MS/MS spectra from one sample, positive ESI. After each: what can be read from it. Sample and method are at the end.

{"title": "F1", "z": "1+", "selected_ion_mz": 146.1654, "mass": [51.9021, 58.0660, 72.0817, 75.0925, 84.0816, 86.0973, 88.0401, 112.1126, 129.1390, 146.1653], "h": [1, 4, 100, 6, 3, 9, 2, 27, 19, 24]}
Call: [M+H]+ of spermidine (C7H19N3); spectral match. NCCCCNCCCN. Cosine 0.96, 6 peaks. Observed at 4.8 min. Collision energy 30.
Fragment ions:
  58.0660 C3H8N+ loss of C4H12N2
  72.0817 C4H10N+ loss of C3H10N2
  75.0925 C3H11N2+ loss of C4H9N
  129.1390 C7H17N2+ loss of NH3
  146.1653 C7H20N3+ precursor

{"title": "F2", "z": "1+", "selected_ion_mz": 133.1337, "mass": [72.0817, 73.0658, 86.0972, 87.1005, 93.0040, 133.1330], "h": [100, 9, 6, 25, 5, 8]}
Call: Likely formula C6H16N2O ([M+H]+, ion C6H17N2O+). Confidence 0.91. Observed at 4.9 min. Collision energy 30.
Fragment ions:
  72.0817 C4H10N+ loss of C2H7NO
  73.0658 C4H9O+ loss of C2H8N2
  86.0972 C5H12N+ loss of CH5NO
  133.1330 C6H17N2O+ precursor

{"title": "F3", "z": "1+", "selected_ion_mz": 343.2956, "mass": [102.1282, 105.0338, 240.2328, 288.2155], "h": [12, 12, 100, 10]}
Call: The ion is C19H39N2O3+. Confidence 0.92. Observed at 4.6 min. Collision energy 30.
Fragment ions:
  102.1282 C6H16N+
  105.0338 C7H5O+
  240.2328 C15H30NO+

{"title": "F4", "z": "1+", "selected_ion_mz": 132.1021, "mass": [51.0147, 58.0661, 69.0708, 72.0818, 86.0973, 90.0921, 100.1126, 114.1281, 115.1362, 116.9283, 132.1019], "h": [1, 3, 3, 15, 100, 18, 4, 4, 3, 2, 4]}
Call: Likely formula C6H13NO2 ([M+H]+, ion C6H14NO2+). Confidence 1.00. Observed at 4.9 min. Collision energy 30.
Fragment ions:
  72.0818 C4H10N+ loss of C2H4O2
  86.0973 C5H12N+ loss of CH2O2
  90.0921 C4H12NO+ loss of C2H2O
  132.1019 C6H14NO2+ precursor
Possible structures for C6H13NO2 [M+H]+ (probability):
  17% Leucine, CC(C)CC(N)C(=O)O
  15% Isoleucine, CCC(C)C(N)C(=O)O
  68% none of these

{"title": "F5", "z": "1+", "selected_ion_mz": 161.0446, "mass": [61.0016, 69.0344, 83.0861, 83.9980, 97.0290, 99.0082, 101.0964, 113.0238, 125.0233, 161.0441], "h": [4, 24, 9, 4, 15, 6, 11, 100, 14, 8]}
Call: Best ion formula, uncertain: C6H9O5+. Confidence 0.88. Observed at 4.7 min. Collision energy 30.
Fragment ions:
  69.0344 C4H5O+ loss of C2H4O4
  97.0290 C5H5O2+ loss of CH2O2 + H2O
  99.0082 C4H3O3+ loss of C2H6O2
  113.0238 C5H5O3+ loss of CH4O2
  125.0233 C6H5O3+ loss of 2 H2O
  161.0441 C6H9O5+ precursor

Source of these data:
Source: Homo sapiens
Mass spectrometer: Thermo Q Exactive Orbitrap
Clinical group: MSUD after liver transplant
Method: reversed-phase C18, positive mode
Extract: methanol
Material: whole blood
Sample: disease state: MSUD with transplant; chromatography: Reversed phase; Phenomenex Kinetex C18 (30 x 2.1mm,1.7um)
Study: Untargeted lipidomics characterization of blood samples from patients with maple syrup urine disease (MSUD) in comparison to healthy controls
